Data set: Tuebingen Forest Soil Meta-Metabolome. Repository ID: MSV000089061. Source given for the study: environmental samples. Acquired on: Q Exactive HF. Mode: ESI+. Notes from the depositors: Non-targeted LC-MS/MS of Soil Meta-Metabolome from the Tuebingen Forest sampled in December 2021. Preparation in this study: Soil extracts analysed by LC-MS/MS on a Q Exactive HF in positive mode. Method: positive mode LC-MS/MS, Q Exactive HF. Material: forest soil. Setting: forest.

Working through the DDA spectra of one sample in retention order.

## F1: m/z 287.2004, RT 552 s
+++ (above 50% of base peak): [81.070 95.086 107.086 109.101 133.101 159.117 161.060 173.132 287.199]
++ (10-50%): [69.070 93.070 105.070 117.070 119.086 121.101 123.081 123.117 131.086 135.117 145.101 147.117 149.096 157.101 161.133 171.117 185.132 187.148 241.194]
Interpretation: Unassigned.

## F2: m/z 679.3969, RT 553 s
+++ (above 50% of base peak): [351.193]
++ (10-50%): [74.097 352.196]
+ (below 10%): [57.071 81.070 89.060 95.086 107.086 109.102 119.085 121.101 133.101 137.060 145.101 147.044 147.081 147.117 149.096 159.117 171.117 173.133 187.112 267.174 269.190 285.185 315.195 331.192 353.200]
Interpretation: Unknown.

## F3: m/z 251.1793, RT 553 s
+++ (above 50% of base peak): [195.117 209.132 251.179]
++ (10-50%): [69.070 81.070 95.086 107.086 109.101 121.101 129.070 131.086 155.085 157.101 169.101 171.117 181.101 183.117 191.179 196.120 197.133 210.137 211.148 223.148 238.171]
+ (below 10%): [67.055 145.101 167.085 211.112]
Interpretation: The ion is C19H23+. Confidence 0.99.
Annotated peaks: m/z 251.179 C19H23+ (precursor); m/z 238.171 C18H22+•; m/z 223.148 C17H19+; m/z 211.148 C16H19+; m/z 209.132 C16H17+; m/z 197.133 C15H17+; m/z 195.117 C15H15+; m/z 183.117 C14H15+; m/z 181.101 C14H13+; m/z 169.101 C13H13+; m/z 167.085 C13H11+; m/z 155.085 C12H11+; m/z 129.070 C10H9+; m/z 109.101 C8H13+; m/z 107.086 C8H11+; m/z 95.086 C7H11+; m/z 81.070 C6H9+; m/z 69.070 C5H9+; m/z 67.055 C5H7+

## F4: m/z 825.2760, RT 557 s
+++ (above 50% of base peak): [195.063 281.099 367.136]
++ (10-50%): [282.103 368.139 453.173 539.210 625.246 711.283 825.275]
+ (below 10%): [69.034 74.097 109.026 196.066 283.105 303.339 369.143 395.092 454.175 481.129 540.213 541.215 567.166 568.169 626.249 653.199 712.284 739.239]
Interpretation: Not annotated.

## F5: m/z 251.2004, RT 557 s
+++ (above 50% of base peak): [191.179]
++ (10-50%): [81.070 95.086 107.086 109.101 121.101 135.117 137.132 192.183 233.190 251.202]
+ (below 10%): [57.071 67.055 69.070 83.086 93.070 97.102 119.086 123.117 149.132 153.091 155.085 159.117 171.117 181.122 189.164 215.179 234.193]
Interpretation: C16H27O2+; most likely C16H26O2 as [M+H]+. No structure assigned. Confidence 0.97.
Structure candidates for C16H26O2 [M+H]+, most likely first: Sclareolide, CC1(C)CCCC2(C)C1CCC1(C)OC(=O)CC12 0.38; CC1CCC2C(C)(C)CCCC23CC(=O)OC13C 0.04; CC1CC2C(C)(C)CCCC2(C)C2CC(=O)OC12 0.04; CC1CCCC2(C)C1CCC(C)C21CCC(=O)O1 0.03; other 0.51
Annotated peaks: m/z 251.202 C16H27O2+ (precursor); m/z 233.190 C16H25O+; m/z 215.179 C16H23+; m/z 191.179 C14H23+; m/z 189.164 C14H21+; m/z 137.132 C10H17+; m/z 123.117 C9H15+; m/z 119.086 C9H11+; m/z 109.101 C8H13+; m/z 107.086 C8H11+; m/z 97.102 C7H13+; m/z 95.086 C7H11+; m/z 93.070 C7H9+; m/z 83.086 C6H11+; m/z 81.070 C6H9+; m/z 69.070 C5H9+

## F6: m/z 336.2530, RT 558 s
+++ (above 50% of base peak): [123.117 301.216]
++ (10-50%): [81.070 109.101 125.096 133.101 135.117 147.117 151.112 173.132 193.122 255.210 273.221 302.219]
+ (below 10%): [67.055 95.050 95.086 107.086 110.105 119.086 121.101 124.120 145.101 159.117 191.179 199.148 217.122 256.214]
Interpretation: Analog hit: 6-acetyloxy-7-ethenyl-1,4a,7-trimethyl-3,4,4b,5,6,8,10,10a-octahydro-2H-phenanthrene-1-carboxylic acid | C=CC1(C)CC2=CCC3C(C)(C(=O)O)CCCC3(C)C2CC1OC(C)=O | [M+NH4]+ | delta -42.0106 | -C2H2O. So [M+NH4]+ of C20H30O3. The scaffold is a hypothesis.
Annotated peaks: m/z 301.216 C20H29O2+; m/z 255.210 C19H27+; m/z 193.122 C12H17O2+; m/z 151.112 C10H15O+; m/z 125.096 C8H13O+; m/z 123.117 C9H15+; m/z 119.086 C9H11+; m/z 109.101 C8H13+; m/z 107.086 C8H11+; m/z 95.086 C7H11+; m/z 81.070 C6H9+

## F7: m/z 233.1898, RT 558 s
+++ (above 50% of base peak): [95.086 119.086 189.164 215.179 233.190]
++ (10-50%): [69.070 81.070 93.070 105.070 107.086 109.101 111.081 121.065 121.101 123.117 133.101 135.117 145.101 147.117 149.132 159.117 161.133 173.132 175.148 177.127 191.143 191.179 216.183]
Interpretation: The ion is C16H25O+. Confidence 1.00.
Annotated peaks: m/z 233.190 C16H25O+ (precursor); m/z 215.179 C16H23+; m/z 191.179 C14H23+; m/z 191.143 C13H19O+; m/z 189.164 C14H21+; m/z 177.127 C12H17O+; m/z 175.148 C13H19+; m/z 161.133 C12H17+; m/z 149.132 C11H17+; m/z 123.117 C9H15+; m/z 121.065 C8H9O+; m/z 119.086 C9H11+; m/z 111.081 C7H11O+; m/z 109.101 C8H13+; m/z 107.086 C8H11+; m/z 105.070 C8H9+; m/z 95.086 C7H11+; m/z 93.070 C7H9+; m/z 81.070 C6H9+; m/z 69.070 C5H9+

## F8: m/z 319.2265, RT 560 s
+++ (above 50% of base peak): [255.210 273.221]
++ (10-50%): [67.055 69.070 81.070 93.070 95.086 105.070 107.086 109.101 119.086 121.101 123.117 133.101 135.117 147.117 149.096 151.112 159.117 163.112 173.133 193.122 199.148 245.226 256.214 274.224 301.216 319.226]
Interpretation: The ion is C20H31O3+. Likely class: Prenol lipids. Confidence 1.00.
Annotated peaks: m/z 319.226 C20H31O3+ (precursor); m/z 301.216 C20H29O2+; m/z 273.221 C19H29O+; m/z 255.210 C19H27+; m/z 245.226 C18H29+; m/z 199.148 C15H19+; m/z 193.122 C12H17O2+; m/z 163.112 C11H15O+; m/z 151.112 C10H15O+; m/z 123.117 C9H15+; m/z 119.086 C9H11+; m/z 109.101 C8H13+; m/z 107.086 C8H11+; m/z 105.070 C8H9+; m/z 95.086 C7H11+; m/z 93.070 C7H9+; m/z 81.070 C6H9+; m/z 69.070 C5H9+; m/z 67.055 C5H7+

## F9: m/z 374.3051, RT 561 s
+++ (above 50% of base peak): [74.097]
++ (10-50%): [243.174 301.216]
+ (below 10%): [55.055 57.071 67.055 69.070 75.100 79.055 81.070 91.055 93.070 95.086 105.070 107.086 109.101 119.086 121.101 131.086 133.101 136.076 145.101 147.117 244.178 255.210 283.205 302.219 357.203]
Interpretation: The ion is C24H40NO2+. Confidence 0.98.
Annotated peaks: m/z 301.216 C20H29O2+; m/z 255.210 C19H27+; m/z 243.174 C17H23O+; m/z 119.086 C9H11+; m/z 109.101 C8H13+; m/z 107.086 C8H11+; m/z 95.086 C7H11+; m/z 93.070 C7H9+; m/z 81.070 C6H9+; m/z 74.097 C4H12N+; m/z 69.070 C5H9+; m/z 67.055 C5H7+; m/z 57.071 C4H9+

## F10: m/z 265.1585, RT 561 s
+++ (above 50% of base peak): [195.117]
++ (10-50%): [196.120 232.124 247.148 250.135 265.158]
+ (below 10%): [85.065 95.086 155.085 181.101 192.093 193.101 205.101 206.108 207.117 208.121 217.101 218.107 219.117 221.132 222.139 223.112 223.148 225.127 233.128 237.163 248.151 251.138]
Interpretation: The ion is C19H21O+. Confidence 0.99.
Annotated peaks: m/z 265.158 C19H21O+ (precursor); m/z 250.135 C18H18O+•; m/z 247.148 C19H19+; m/z 232.124 C18H16+•; m/z 223.148 C17H19+; m/z 221.132 C17H17+; m/z 217.101 C17H13+; m/z 207.117 C16H15+; m/z 195.117 C15H15+

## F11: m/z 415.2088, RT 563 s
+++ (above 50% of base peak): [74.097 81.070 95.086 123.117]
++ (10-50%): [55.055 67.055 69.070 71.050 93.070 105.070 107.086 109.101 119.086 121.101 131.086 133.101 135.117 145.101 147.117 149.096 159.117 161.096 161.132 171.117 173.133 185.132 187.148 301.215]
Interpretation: C22H32NaO6+; most likely C22H32O6 as [M+Na]+. No structure assigned. Confidence 0.92.
Annotated peaks: m/z 187.148 C14H19+; m/z 185.132 C14H17+; m/z 161.132 C12H17+; m/z 161.096 C11H13O+; m/z 123.117 C9H15+; m/z 119.086 C9H11+; m/z 109.101 C8H13+; m/z 107.086 C8H11+; m/z 105.070 C8H9+; m/z 95.086 C7H11+; m/z 93.070 C7H9+; m/z 81.070 C6H9+; m/z 71.050 C4H7O+; m/z 69.070 C5H9+; m/z 67.055 C5H7+; m/z 55.055 C4H7+

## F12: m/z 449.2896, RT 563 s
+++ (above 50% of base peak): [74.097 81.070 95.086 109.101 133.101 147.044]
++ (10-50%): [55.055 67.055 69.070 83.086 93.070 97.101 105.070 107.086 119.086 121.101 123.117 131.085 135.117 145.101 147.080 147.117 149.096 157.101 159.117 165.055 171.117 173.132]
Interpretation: The ion is C26H41O6+. Confidence 1.00.
Annotated peaks: m/z 165.055 C9H9O3+; m/z 147.044 C9H7O2+; m/z 123.117 C9H15+; m/z 119.086 C9H11+; m/z 109.101 C8H13+; m/z 107.086 C8H11+; m/z 105.070 C8H9+; m/z 97.101 C7H13+; m/z 95.086 C7H11+; m/z 93.070 C7H9+; m/z 83.086 C6H11+; m/z 81.070 C6H9+; m/z 69.070 C5H9+; m/z 67.055 C5H7+; m/z 55.055 C4H7+

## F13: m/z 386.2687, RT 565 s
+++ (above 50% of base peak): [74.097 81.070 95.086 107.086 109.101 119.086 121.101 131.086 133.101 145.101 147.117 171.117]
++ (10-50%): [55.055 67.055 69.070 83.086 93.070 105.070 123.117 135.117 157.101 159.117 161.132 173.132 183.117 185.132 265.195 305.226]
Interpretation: The ion is C24H36NO3+. Confidence 0.96.
Annotated peaks: m/z 265.195 C20H25+; m/z 185.132 C14H17+; m/z 183.117 C14H15+; m/z 161.132 C12H17+; m/z 123.117 C9H15+; m/z 119.086 C9H11+; m/z 109.101 C8H13+; m/z 107.086 C8H11+; m/z 105.070 C8H9+; m/z 95.086 C7H11+; m/z 93.070 C7H9+; m/z 83.086 C6H11+; m/z 81.070 C6H9+; m/z 74.097 C4H12N+; m/z 69.070 C5H9+; m/z 67.055 C5H7+; m/z 55.055 C4H7+

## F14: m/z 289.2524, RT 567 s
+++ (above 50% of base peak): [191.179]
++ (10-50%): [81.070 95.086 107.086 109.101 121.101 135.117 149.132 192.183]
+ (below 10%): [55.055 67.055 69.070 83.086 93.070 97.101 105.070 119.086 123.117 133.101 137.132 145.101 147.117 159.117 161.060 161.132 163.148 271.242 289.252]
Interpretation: The ion is C20H33O+. Confidence 1.00.
Annotated peaks: m/z 289.252 C20H33O+ (precursor); m/z 191.179 C14H23+; m/z 163.148 C12H19+; m/z 149.132 C11H17+; m/z 137.132 C10H17+; m/z 123.117 C9H15+; m/z 119.086 C9H11+; m/z 109.101 C8H13+; m/z 107.086 C8H11+; m/z 105.070 C8H9+; m/z 95.086 C7H11+; m/z 93.070 C7H9+; m/z 83.086 C6H11+; m/z 81.070 C6H9+; m/z 69.070 C5H9+; m/z 67.055 C5H7+; m/z 55.055 C4H7+

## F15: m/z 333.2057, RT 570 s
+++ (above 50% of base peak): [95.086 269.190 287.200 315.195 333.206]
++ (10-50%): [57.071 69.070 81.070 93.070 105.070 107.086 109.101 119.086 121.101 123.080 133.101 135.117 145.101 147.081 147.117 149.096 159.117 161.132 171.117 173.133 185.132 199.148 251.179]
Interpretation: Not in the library, but it fragments like 7-hydroxy-1,4a-dimethyl-9-oxo-7-propan-2-yl-2,3,4,4b,5,6,10,10a-octahydrophenanthrene-1-carboxylic acid (CC(C)C1(O)C=C2C(=O)CC3C(C)(C(=O)O)CCCC3(C)C2CC1) offset by -2.0157 = -H2. Ion C20H29O4+, neutral C20H28O4. The scaffold is a hypothesis.
Annotated peaks: m/z 333.206 C20H29O4+ (precursor); m/z 269.190 C19H25O+; m/z 251.179 C19H23+; m/z 199.148 C15H19+; m/z 185.132 C14H17+; m/z 161.132 C12H17+; m/z 123.080 C8H11O+; m/z 119.086 C9H11+; m/z 109.101 C8H13+; m/z 107.086 C8H11+; m/z 105.070 C8H9+; m/z 95.086 C7H11+; m/z 93.070 C7H9+; m/z 81.070 C6H9+; m/z 69.070 C5H9+

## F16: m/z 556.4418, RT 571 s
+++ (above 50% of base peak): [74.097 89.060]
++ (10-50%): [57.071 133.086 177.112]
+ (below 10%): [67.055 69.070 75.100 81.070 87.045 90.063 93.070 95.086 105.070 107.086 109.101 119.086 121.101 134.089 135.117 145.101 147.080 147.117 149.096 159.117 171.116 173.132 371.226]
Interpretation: The ion is C28H62NO9+. Confidence 1.00.
Annotated peaks: m/z 177.112 C8H17O4+; m/z 119.086 C9H11+; m/z 109.101 C8H13+; m/z 107.086 C8H11+; m/z 95.086 C7H11+; m/z 93.070 C7H9+; m/z 89.060 C4H9O2+; m/z 81.070 C6H9+; m/z 57.071 C4H9+

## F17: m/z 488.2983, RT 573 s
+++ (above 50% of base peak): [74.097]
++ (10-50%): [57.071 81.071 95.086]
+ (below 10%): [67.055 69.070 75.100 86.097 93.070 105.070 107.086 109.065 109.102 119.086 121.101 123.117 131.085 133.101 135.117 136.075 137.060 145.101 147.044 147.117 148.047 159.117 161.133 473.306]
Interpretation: The ion is C28H42NO6+. Confidence 0.95.
Annotated peaks: m/z 161.133 C12H17+; m/z 147.044 C9H7O2+; m/z 137.060 C8H9O2+; m/z 123.117 C9H15+; m/z 119.086 C9H11+; m/z 109.102 C8H13+; m/z 107.086 C8H11+; m/z 105.070 C8H9+; m/z 95.086 C7H11+; m/z 93.070 C7H9+; m/z 81.071 C6H9+; m/z 69.070 C5H9+; m/z 57.071 C4H9+

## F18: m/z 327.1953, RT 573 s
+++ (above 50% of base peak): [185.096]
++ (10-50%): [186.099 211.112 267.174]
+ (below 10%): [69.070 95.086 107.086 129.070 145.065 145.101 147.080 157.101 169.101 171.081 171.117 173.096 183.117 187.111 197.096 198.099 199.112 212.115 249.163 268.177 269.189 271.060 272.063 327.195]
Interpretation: The ion is C21H27O3+. Confidence 1.00.
Annotated peaks: m/z 327.195 C21H27O3+ (precursor); m/z 267.174 C19H23O+; m/z 211.112 C15H15O+; m/z 197.096 C14H13O+; m/z 185.096 C13H13O+

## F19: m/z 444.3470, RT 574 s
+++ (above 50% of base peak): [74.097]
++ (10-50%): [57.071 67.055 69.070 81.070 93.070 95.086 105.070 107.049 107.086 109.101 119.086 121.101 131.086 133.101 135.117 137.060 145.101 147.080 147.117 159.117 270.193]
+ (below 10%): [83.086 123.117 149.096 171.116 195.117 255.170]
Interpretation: The ion is C28H46NO3+. Confidence 0.99.
Annotated peaks: m/z 195.117 C15H15+; m/z 137.060 C8H9O2+; m/z 123.117 C9H15+; m/z 119.086 C9H11+; m/z 109.101 C8H13+; m/z 107.086 C8H11+; m/z 107.049 C7H7O+; m/z 105.070 C8H9+; m/z 95.086 C7H11+; m/z 93.070 C7H9+; m/z 83.086 C6H11+; m/z 81.070 C6H9+; m/z 74.097 C4H12N+; m/z 69.070 C5H9+; m/z 67.055 C5H7+; m/z 57.071 C4H9+

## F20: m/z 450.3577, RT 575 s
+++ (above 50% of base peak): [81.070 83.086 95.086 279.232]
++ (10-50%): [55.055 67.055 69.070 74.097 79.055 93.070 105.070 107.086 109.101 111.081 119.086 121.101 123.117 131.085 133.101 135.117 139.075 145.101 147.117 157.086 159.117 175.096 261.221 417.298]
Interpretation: The ion is C27H48NO4+. Confidence 1.00.
Annotated peaks: m/z 279.232 C18H31O2+; m/z 261.221 C18H29O+; m/z 175.096 C8H15O4+; m/z 139.075 C8H11O2+; m/z 123.117 C9H15+; m/z 119.086 C9H11+; m/z 111.081 C7H11O+; m/z 109.101 C8H13+; m/z 107.086 C8H11+; m/z 105.070 C8H9+; m/z 95.086 C7H11+; m/z 93.070 C7H9+; m/z 83.086 C6H11+; m/z 81.070 C6H9+; m/z 79.055 C6H7+; m/z 69.070 C5H9+; m/z 67.055 C5H7+; m/z 55.055 C4H7+

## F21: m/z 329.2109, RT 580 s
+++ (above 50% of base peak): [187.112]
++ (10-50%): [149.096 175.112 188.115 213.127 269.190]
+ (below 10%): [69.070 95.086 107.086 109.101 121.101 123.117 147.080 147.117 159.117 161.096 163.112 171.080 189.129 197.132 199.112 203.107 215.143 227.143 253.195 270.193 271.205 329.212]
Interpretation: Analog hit: 1,4a-dimethyl-9-oxo-7-propan-2-yl-3,4,10,10a-tetrahydro-2H-phenanthrene-1-carboxylic acid | CC(C)c1ccc2c(c1)C(=O)CC1C(C)(C(=O)O)CCCC21C | [M+H]+ | delta +14.0157 | +CH2. That gives C21H28O3 ([M+H]+). The formula is firmer than the structure.
Annotated peaks: m/z 329.212 C21H29O3+ (precursor); m/z 271.205 C19H27O+; m/z 269.190 C19H25O+; m/z 253.195 C19H25+; m/z 227.143 C16H19O+; m/z 215.143 C15H19O+; m/z 213.127 C15H17O+; m/z 199.112 C14H15O+; m/z 187.112 C13H15O+; m/z 171.080 C12H11O+; m/z 163.112 C11H15O+; m/z 161.096 C11H13O+; m/z 107.086 C8H11+

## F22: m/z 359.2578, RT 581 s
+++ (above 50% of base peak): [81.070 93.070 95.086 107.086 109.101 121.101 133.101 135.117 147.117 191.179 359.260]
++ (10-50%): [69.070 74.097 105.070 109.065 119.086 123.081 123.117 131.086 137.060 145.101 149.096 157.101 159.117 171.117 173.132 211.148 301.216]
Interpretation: The ion is C23H35O3+. Confidence 1.00.
Annotated peaks: m/z 359.260 C23H35O3+ (precursor); m/z 301.216 C20H29O2+; m/z 211.148 C16H19+; m/z 191.179 C14H23+; m/z 137.060 C8H9O2+; m/z 123.117 C9H15+; m/z 123.081 C8H11O+; m/z 119.086 C9H11+; m/z 109.101 C8H13+; m/z 109.065 C7H9O+; m/z 107.086 C8H11+; m/z 105.070 C8H9+; m/z 95.086 C7H11+; m/z 93.070 C7H9+; m/z 81.070 C6H9+; m/z 69.070 C5H9+
